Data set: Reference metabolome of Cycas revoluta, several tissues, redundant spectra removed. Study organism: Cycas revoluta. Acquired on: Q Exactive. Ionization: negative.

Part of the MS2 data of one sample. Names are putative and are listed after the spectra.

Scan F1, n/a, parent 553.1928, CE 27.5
59.0138 100 <C2H3O2->, 255.0667 4 <C15H11O4->, 271.0614 20 <C15H11O5->, 283.0611 19 <C16H11O5->, 283.0970 6 <C17H15O4->, 286.0846 17 <C16H14O5-•>, 298.0848 13 <C17H14O5-•>, 301.1085 53 <C17H17O5->, 313.1086 32 <C18H17O5->
Scan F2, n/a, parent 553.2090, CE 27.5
96.9600 10, 122.0374 17 <C7H6O2-•>, 136.0166 15 <C7H4O3-•>, 149.0246 22 <C8H5O3->, 150.0324 100 <C8H6O3-•>, 151.0403 14 <C8H7O3->, 165.0558 81 <C9H9O3->, 195.0664 36 <C10H11O4->, 357.1340 9 <C20H21O6->, 505.1891 9 <C29H29O8->
Scan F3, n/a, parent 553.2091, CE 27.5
121.0296 32 <C7H5O2->, 135.0453 23 <C8H7O2->, 136.0166 30 <C7H4O3-•>, 149.0245 70 <C8H5O3->, 150.0323 100 <C8H6O3-•>, 151.0403 34 <C8H7O3->, 165.0557 69 <C9H9O3->, 175.0401 21 <C10H7O3->, 195.0665 25 <C10H11O4->, 505.1875 100 <C29H29O8->
Scan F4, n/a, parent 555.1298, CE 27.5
65.0034 9 <C4HO->, 83.0136 7 <C4H3O2->, 107.0140 18, 119.0502 98 <C8H7O->, 135.0089 14, 151.0037 61, 163.0037 100, 271.0611 73 <C15H11O5->, 283.0612 76 <C16H11O5->, 555.1311 21 <C31H23O10- precursor>
Scan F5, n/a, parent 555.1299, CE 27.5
65.0034 9 <C4HO->, 93.0347 9 <C6H5O->, 107.0141 21, 119.0502 100 <C8H7O->, 135.0089 11, 151.0038 78, 163.0037 79, 271.0615 91 <C15H11O5->, 283.0616 78 <C16H11O5->, 555.1318 26 <C31H23O10- precursor>
Scan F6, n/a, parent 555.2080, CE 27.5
59.0138 40 <C2H3O2->, 138.0322 10, 153.0558 100 <C8H9O3->, 333.1350 22 <C18H21O6->
Scan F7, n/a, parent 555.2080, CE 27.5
59.0138 40 <C2H3O2->, 138.0322 10, 153.0558 100 <C8H9O3->, 333.1350 22 <C18H21O6->
Scan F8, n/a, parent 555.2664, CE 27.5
59.0139 8 <C2H3O2->, 83.0503 5 <C5H7O->, 101.0244 4 <C4H5O3->, 163.1131 4 <C11H15O->, 209.1185 100 <C12H17O3->, 227.1290 12 <C12H19O4->, 253.0930 11 <C9H17O8->
Scan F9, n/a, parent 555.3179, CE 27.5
59.0138 100 <C2H3O2->, 209.1185 26 <C12H17O3->, 211.1342 36 <C12H19O3->
Scan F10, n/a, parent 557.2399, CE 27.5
121.0295 25 <C7H5O2->, 149.0245 100 <C8H5O3->, 150.0323 58 <C8H6O3-•>, 164.0480 17 <C9H8O3-•>, 165.0557 55 <C9H9O3->, 166.0635 68 <C9H10O3-•>, 167.0716 11 <C9H11O3->, 181.0872 40 <C10H13O3->, 195.0663 16 <C10H11O4->, 509.2186 57 <C29H33O8->
Scan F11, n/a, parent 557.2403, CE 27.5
121.0294 15 <C7H5O2->, 122.0373 17 <C7H6O2-•>, 133.0297 6 <C8H5O2->, 149.0245 25 <C8H5O3->, 150.0323 100 <C8H6O3-•>, 165.0557 89 <C9H9O3->, 179.0716 6 <C10H11O3->, 195.0664 29 <C10H11O4->, 361.1659 27 <C20H25O6->, 509.2185 22 <C29H33O8->
Scan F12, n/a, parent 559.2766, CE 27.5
59.0138 32 <C2H3O2->, 89.0244 5 <C3H5O3->, 101.0244 5 <C4H5O3->, 163.1131 5 <C11H15O->, 165.1284 23 <C11H17O->, 191.1442 10 <C13H19O->, 219.1756 9 <C15H23O->, 245.1551 7 <C16H21O2->, 253.0932 20 <C9H17O8->, 263.1654 100 <C16H23O3->

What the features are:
F1 (553.1928): C26H33O13-; most likely C24H30O11 as [M+CH3COO]-. No structure assigned.
F2 (553.2090): C30H33O10-; most likely C30H34O10 as [M-H]-. No structure assigned.
Candidates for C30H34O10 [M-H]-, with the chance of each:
COc1cc(C(O)C(CO)Oc2ccc(C3Oc4c(OC)cc(C=CCO)cc4C3CO)cc2OC)ccc1O (8%)
COc1cc(C(O)C(CO)Oc2ccc(C3OCC4C(c5ccc(O)c(OC)c5)OCC34)cc2OC)ccc1O (6%)
something else (86%)
F3 (553.2091): C30H33O10-; most likely C30H34O10 as [M-H]-. No structure assigned.
F4 (555.1298): Composition C31H23O10-; not identified further.
F5 (555.1299): Composition C31H23O10-; not identified further.
F6 (555.2080): C26H35O13-; most likely C24H32O11 as [M+CH3COO]-. No structure assigned.
F7 (555.2080): C26H35O13-; most likely C24H32O11 as [M+CH3COO]-. No structure assigned.
F8 (555.2664): Formula only (level 4): C23H42O12, [M+HCOO]-.
F9 (555.3179): Level 4: C29H47O10-.
F10 (557.2399): C30H37O10-; most likely C30H38O10 as [M-H]-. No structure assigned. Likely class: Dibenzylbutane lignans.
Candidates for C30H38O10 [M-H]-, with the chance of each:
COc1cc(C(O)C(CO)Oc2ccc(CC(CO)Oc3ccc(CCCO)cc3OC)cc2OC)ccc1O (in silico) (13%)
something else (87%)
F11 (557.2403): Composition C30H37O10-; not identified further.
F12 (559.2766): Composition C27H43O12-; not identified further.
